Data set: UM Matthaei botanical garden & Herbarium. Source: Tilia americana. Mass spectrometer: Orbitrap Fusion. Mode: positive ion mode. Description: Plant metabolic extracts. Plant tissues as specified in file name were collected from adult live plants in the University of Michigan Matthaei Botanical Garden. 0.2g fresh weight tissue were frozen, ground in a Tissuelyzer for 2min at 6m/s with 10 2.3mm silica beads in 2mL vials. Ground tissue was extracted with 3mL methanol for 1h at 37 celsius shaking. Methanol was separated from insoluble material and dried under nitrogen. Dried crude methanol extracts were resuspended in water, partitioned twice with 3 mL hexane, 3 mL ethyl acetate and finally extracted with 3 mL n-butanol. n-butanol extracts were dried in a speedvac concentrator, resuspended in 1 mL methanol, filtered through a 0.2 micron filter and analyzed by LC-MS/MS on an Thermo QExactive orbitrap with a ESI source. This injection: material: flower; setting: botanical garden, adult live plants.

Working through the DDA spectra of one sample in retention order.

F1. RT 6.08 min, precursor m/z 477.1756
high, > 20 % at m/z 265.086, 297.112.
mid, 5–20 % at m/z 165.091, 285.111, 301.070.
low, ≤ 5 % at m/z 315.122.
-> Ion formula C24H29O10+; adduct and structure open. (p = 0.96).
Annotated peaks: 165.091 C10H13O2+; 265.086 C17H13O3+; 285.111 C17H17O4+; 297.112 C18H17O4+; 301.070 C16H13O6+

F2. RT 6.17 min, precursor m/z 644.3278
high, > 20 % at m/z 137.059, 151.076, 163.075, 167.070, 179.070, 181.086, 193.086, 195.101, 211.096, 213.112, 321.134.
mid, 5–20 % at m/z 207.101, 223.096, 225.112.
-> Likely formula C31H46O13 ([M+NH4]+, ion C31H50NO13+). (p = 0.96).
Annotated peaks: 137.059 C8H9O2+; 151.076 C9H11O2+; 163.075 C10H11O2+; 167.070 C9H11O3+; 179.070 C10H11O3+; 181.086 C10H13O3+; 193.086 C11H13O3+; 195.101 C11H15O3+; 207.101 C12H15O3+; 211.096 C11H15O4+; 213.112 C11H17O4+; 223.096 C12H15O4+; 225.112 C12H17O4+; 321.134 C17H21O6+

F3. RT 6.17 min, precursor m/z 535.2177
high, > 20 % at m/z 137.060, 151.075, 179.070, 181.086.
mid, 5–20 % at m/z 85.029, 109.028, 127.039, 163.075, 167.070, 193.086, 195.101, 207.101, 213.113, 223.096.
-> Ion formula C27H35O11+; adduct and structure open. (p = 0.99).
Annotated peaks: 85.029 C4H5O2+; 109.028 C6H5O2+; 127.039 C6H7O3+; 137.060 C8H9O2+; 151.075 C9H11O2+; 163.075 C10H11O2+; 167.070 C9H11O3+; 179.070 C10H11O3+; 181.086 C10H13O3+; 193.086 C11H13O3+; 195.101 C11H15O3+; 207.101 C12H15O3+; 213.113 C11H17O4+; 223.096 C12H15O4+

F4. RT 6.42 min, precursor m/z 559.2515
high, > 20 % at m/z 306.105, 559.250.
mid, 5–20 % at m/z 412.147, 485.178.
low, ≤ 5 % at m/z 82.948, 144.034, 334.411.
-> Not annotated.

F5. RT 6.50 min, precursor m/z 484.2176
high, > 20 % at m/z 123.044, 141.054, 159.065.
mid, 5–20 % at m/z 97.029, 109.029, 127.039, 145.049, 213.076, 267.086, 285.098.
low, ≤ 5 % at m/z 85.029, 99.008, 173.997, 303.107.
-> Tentative composition C23H34NO10+. (p = 0.69).
Annotated peaks: 85.029 C4H5O2+; 97.029 C5H5O2+; 99.008 C4H3O3+; 109.029 C6H5O2+; 123.044 C7H7O2+; 127.039 C6H7O3+; 141.054 C7H9O3+; 145.049 C6H9O4+; 159.065 C7H11O4+; 213.076 C10H13O5+; 267.086 C13H15O6+; 285.098 C13H17O7+; 303.107 C13H19O8+

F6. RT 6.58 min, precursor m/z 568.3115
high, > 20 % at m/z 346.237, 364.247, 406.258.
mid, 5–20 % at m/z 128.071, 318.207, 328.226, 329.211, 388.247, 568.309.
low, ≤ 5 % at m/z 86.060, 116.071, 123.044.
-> Ion formula C29H46NO10+; adduct and structure open. (p = 0.94).
Annotated peaks: 123.044 C7H7O2+; 128.071 C6H10NO2+; 318.207 C19H28NO3+; 328.226 C21H30NO2+; 329.211 C21H29O3+; 346.237 C21H32NO3+; 364.247 C21H34NO4+; 388.247 C23H34NO4+; 406.258 C23H36NO5+; 568.309 C29H46NO10+ (precursor)

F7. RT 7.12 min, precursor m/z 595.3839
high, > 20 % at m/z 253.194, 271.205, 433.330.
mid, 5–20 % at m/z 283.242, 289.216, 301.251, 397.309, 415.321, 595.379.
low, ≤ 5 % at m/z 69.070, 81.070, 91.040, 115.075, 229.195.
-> Likely formula C33H54O9 ([M+H]+, ion C33H55O9+). (p = 0.93).
Annotated peaks: 69.070 C5H9+; 81.070 C6H9+; 91.040 C3H7O3+; 115.075 C6H11O2+; 229.195 C17H25+; 253.194 C19H25+; 271.205 C19H27O+; 283.242 C21H31+; 289.216 C19H29O2+; 397.309 C27H41O2+; 415.321 C27H43O3+; 433.330 C27H45O4+; 595.379 C33H55O9+ (precursor)

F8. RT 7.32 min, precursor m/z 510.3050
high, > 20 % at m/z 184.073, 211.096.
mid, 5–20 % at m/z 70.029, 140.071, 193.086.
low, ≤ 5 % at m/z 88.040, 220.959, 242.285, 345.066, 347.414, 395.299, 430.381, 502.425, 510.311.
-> Unassigned.

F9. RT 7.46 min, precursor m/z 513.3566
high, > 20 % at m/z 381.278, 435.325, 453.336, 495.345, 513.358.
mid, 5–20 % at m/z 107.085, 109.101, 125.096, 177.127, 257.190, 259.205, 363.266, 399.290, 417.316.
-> Ion formula C32H49O5+; adduct and structure open. (p = 0.99).
Annotated peaks: 107.085 C8H11+; 109.101 C8H13+; 125.096 C8H13O+; 177.127 C12H17O+; 257.190 C18H25O+; 259.205 C18H27O+; 381.278 C26H37O2+; 399.290 C26H39O3+; 417.316 C30H41O+ (loss of C2H8O4); 435.325 C30H43O2+ (loss of C2H6O3); 453.336 C30H45O3+ (loss of C2H4O2); 495.345 C32H47O4+ (loss of H2O); 513.358 C32H49O5+ (precursor)
